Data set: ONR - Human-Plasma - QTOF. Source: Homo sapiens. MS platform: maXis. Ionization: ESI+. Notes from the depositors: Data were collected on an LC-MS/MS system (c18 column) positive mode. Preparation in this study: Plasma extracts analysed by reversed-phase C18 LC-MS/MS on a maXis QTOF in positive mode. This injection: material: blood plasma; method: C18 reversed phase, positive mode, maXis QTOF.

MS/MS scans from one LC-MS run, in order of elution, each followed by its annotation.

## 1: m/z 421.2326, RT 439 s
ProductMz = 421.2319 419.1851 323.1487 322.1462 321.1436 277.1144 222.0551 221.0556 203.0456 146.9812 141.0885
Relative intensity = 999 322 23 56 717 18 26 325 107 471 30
ann = [C18H39NaO7P+ (precursor)] - - - [C12H27NaO6P+ (C6H12O lost)] - - [C6H15NaO5P+] - [C2H5NaO4P+] [C6H14NaO2+]
-> Composition C18H39NaO7P+; not identified further.

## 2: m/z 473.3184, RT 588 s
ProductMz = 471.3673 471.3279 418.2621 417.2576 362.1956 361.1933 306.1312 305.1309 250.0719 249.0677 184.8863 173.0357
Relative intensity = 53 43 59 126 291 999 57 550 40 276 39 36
ann = - - - - - [C21H30O3P+ (C8H16 lost)] - [C17H22O3P+ (C12H24 lost)] - [C13H14O3P+] - -
-> C29H46O3P+; most likely C29H45O3P as [M+H]+. No structure assigned. Class: Benzene and substituted derivatives.
Possible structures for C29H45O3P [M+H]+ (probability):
- CC(C)(C)c1ccc(OP(C)(=O)Oc2ccc(C(C)(C)C)cc2C(C)(C)C)c(C(C)(C)C)c1, p=0.25
- bis(2,4-ditert-butylphenyl) methyl phosphite, COP(Oc1ccc(C(C)(C)C)cc1C(C)(C)C)Oc1ccc(C(C)(C)C)cc1C(C)(C)C, p=0.14
- Cc1cc(C(C)(C)C)c(OP(O)Oc2ccc(C(C)(C)C)cc2C(C)(C)C)c(C(C)(C)C)c1, p=0.11
- none of these, p=0.50

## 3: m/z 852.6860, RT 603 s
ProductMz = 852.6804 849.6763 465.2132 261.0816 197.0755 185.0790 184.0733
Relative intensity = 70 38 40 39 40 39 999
ann = [C50H95NO7P+ (precursor)] - - - - - [C5H15NO4P+]
-> ether phosphatidylcholine; PC O-42:4; C50H94NO7P; [M+H]+.

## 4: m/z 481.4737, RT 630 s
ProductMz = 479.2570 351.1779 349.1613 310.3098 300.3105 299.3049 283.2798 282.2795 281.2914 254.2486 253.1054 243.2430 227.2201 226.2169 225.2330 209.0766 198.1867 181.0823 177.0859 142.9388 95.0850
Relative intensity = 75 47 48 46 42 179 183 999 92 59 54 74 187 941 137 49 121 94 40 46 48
ann = - - - [C20H40NO+ (C10H21NO lost)] - [C18H39N2O+ (C12H22O lost)] - [C18H36NO+ (C12H25NO lost)] - [C16H32NO+] - [C14H31N2O+] - [C14H28NO+] [C14H29N2+] - - - - - [C7H11+]
-> C30H61N2O2+; most likely C30H60N2O2 as [M+H]+. No structure assigned.
Possible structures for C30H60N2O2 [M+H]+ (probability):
- CCCCCCCCCCCCCCCC(=O)NCCNC(=O)CCCCCCCCCCC (in silico), p=0.18
- none of these, p=0.82

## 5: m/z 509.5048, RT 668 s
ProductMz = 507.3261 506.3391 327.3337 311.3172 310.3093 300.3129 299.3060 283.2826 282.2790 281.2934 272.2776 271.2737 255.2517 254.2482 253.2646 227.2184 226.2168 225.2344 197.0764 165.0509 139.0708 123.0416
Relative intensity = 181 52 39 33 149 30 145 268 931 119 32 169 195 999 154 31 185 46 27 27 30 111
ann = - - - - [C20H40NO+ (C12H25NO lost)] - [C18H39N2O+] - [C18H36NO+] - - [C16H35N2O+] - [C16H32NO+] - - [C14H28NO+] - - - - -
-> C32H65N2O2+; most likely C32H64N2O2 as [M+H]+. No structure assigned. Class: Fatty Acyls.
Possible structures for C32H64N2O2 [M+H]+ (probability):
- N-[2-(tetradecanoylamino)ethyl]hexadecanamide, CCCCCCCCCCCCCCCC(=O)NCCNC(=O)CCCCCCCCCCCCC, p=0.50
- none of these, p=0.50

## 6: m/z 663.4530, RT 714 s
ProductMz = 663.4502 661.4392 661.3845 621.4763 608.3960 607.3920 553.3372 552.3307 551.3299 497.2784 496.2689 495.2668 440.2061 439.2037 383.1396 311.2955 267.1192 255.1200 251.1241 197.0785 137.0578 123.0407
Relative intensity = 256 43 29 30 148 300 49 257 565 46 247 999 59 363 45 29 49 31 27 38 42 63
ann = [C42H64O4P+ (precursor)] - - - - [C38H56O4P+ (C4H8 lost)] - - [C34H48O4P+ (C8H16 lost)] - - [C30H40O4P+ (C12H24 lost)] - [C26H32O4P+] [C22H24O4P+] - - - - - - -
-> Tris(2,4-di-tert-butylphenyl)phosphate, C42H63O4P, [M+H]+, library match (level 2). SMILES CC(C)(C)c1ccc(OP(=O)(Oc2ccc(C(C)(C)C)cc2C(C)(C)C)Oc2ccc(C(C)(C)C)cc2C(C)(C)C)c(C(C)(C)C)c1
